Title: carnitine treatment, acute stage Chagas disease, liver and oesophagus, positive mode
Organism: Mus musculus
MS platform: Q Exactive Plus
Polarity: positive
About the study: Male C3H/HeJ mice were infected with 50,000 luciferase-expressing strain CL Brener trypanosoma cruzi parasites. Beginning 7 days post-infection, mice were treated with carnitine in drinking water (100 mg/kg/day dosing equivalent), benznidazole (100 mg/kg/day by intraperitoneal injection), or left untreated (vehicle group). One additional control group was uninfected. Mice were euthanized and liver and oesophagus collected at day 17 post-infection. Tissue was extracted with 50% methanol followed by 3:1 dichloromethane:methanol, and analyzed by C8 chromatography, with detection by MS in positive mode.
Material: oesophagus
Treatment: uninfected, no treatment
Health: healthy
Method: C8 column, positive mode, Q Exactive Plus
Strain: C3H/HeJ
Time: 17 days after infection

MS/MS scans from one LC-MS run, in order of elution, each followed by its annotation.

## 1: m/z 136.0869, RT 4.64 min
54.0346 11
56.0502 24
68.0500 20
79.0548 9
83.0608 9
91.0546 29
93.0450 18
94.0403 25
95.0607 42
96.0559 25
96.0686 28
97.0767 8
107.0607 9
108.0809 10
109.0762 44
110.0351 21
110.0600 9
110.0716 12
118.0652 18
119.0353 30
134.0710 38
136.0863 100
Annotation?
Composition C7H10N3+; not identified further.
Fragment ions: 136.0863 C7H10N3+ precursor; 110.0716 C5H8N3+; 109.0762 C6H9N2+; 107.0607 C6H7N2+; 97.0767 C5H9N2+; 96.0559 C4H6N3+; 95.0607 C5H7N2+; 94.0403 C4H4N3+; 93.0450 C5H5N2+; 83.0608 C4H7N2+; 79.0548 C6H7+; 68.0500 C4H6N+; 56.0502 C3H6N+; 54.0346 C3H4N+

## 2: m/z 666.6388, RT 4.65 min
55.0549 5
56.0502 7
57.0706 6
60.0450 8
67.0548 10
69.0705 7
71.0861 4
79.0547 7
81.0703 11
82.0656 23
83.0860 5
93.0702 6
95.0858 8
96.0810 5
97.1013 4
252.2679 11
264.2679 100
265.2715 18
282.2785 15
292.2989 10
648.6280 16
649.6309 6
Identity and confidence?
Ion C42H84NO4+, likely [M+H]+ of C42H83NO4; structure open. Likely class: Sphingolipids.
Fragment ions: 648.6280 C42H82NO3+; 282.2785 C18H36NO+; 264.2679 C18H34N+; 252.2679 C17H34N+; 96.0810 C6H10N+; 95.0858 C7H11+; 93.0702 C7H9+; 83.0860 C6H11+; 82.0656 C5H8N+; 81.0703 C6H9+; 79.0547 C6H7+; 69.0705 C5H9+; 67.0548 C5H7+; 60.0450 C2H6NO+; 57.0706 C4H9+; 56.0502 C3H6N+; 55.0549 C4H7+

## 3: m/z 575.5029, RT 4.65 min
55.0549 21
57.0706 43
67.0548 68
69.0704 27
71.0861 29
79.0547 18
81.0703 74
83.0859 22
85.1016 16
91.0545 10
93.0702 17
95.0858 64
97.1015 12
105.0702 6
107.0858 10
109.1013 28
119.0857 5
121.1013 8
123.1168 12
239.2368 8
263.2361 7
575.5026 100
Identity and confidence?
Composition C37H67O4+; not identified further. Likely class: Glycerolipids.
Fragment ions: 575.5026 C37H67O4+ precursor; 239.2368 C16H31O+; 123.1168 C9H15+; 121.1013 C9H13+; 119.0857 C9H11+; 109.1013 C8H13+; 107.0858 C8H11+; 105.0702 C8H9+; 97.1015 C7H13+; 95.0858 C7H11+; 93.0702 C7H9+; 91.0545 C7H7+; 85.1016 C6H13+; 83.0859 C6H11+; 81.0703 C6H9+; 79.0547 C6H7+; 71.0861 C5H11+; 69.0704 C5H9+; 67.0548 C5H7+; 57.0706 C4H9+; 55.0549 C4H7+

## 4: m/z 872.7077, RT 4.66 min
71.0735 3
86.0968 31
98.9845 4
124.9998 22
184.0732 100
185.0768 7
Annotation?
Level 3: PC 42:1 | C50H98NO8P | [M+H]+.
Fragment ions: 184.0732 C5H15NO4P+; 124.9998 C2H6O4P+; 86.0968 C5H12N+

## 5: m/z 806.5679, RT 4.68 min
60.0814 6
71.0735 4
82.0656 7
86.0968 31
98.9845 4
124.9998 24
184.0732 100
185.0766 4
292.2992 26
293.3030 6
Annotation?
Fragments are those of a phosphatidylcholine. Mass fits PC 38:6, C46H80NO8P, as [M+H]+.
Fragment ions: 292.2992 C20H38N+; 184.0732 C5H15NO4P+; 124.9998 C2H6O4P+; 86.0968 C5H12N+; 82.0656 C5H8N+; 60.0814 C3H10N+

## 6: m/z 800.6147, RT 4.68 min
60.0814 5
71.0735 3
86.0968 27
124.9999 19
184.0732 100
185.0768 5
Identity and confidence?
Composition C45H87NO8P+; not identified further. Likely class: Glycerophospholipids.
Fragment ions: 184.0732 C5H15NO4P+; 124.9999 C2H6O4P+; 86.0968 C5H12N+; 60.0814 C3H10N+

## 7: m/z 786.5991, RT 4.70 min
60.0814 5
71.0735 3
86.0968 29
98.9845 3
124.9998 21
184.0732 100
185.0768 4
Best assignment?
Lipid: PC 36:2 (C44H84NO8P, [M+H]+).
Fragment ions: 184.0732 C5H15NO4P+; 124.9998 C2H6O4P+; 86.0968 C5H12N+; 60.0814 C3H10N+

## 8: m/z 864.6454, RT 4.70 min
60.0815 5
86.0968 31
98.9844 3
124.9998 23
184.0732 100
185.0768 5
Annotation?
PC 42:5, C50H90NO8P, [M+H]+; phosphatidylcholine by its class-specific fragments.
Fragment ions: 184.0732 C5H15NO4P+; 124.9998 C2H6O4P+; 86.0968 C5H12N+; 60.0815 C3H10N+
